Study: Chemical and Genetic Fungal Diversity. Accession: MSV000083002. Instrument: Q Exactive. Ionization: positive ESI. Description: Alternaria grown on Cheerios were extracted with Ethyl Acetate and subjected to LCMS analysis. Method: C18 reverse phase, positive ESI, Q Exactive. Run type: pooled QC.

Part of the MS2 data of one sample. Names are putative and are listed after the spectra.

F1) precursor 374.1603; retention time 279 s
243.0653  1000 C14H11O4+, 374.1595  993 C20H24NO6+ (precursor), 233.0816  333 C13H13O4+, 215.0703  300 C13H11O3+, 328.1542  161 C19H22NO4+ (CH2O2 lost), 86.0965  79 C5H12N+, 244.0690  53, 135.0800  48 C9H11O+, 121.1162  34, 85.0888  33
F2) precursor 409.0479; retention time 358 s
368.0211  1000 C16H9F3NO4S+ (C2H3N lost), 358.9845  878, 330.9894  608, 409.0466  329 C18H12F3N2O4S+ (precursor), 345.0046  271 C17H7F2O4S+ (CH5FN2 lost), 305.0102  257 C12H8F3O4S+, 363.0150  175, 154.0496  155, 287.0004  137, 333.0052  101 C16H6F3NO2S+•
F3) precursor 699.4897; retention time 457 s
210.1488  1000 C12H20NO2+, 228.1595  502 C12H22NO3+, 196.1333  472 C11H18NO2+, 100.1121  382 C6H14N+, 214.1437  278 C11H20NO3+, 200.1646  214 C11H22NO2+, 86.0964  173 C5H12N+, 328.2119  154 C17H30NO5+, 186.1489  99 C10H20NO2+, 654.4322  97 C34H60N3O9+ (C2H7N lost)
F4) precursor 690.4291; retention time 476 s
690.4280  1000 C35H61N3NaO9+ (precursor), 350.1932  143, 336.1780  83, 563.3289  61 C28H48N2NaO8+, 184.0731  56, 232.1303  43, 577.3458  25, 218.1141  25, 307.2822  19, 463.2779  16

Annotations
F1 (374.1603): Tentative composition C20H24NO6+.
F2 (409.0479): Formula C18H11F3N2O4S ([M+H]+), rings plus double bonds: 13. No structure assigned.
F3 (699.4897): Tentative composition C36H67N4O9+.
F4 (690.4291): C35H61N3O9, [M+Na]+: CCC(C)C1C(=O)OC(C(C)C)C(=O)N(C)C(C(C)C)C(=O)OC(C(C)C)C(=O)N(C)C(C(C)C)C(=O)OC(CC(C)C)C(=O)N1C or an isomer (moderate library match). The isomer Enniatin A1 (CCC(C)C1C(=O)OC(C(C)C)C(=O)N(C)C(C(C)CC)C(=O)OC(C(C)C)C(=O)N(C)C(C(C)C)C(=O)OC(C(C)C)C(=O)N1C) fits about as well.
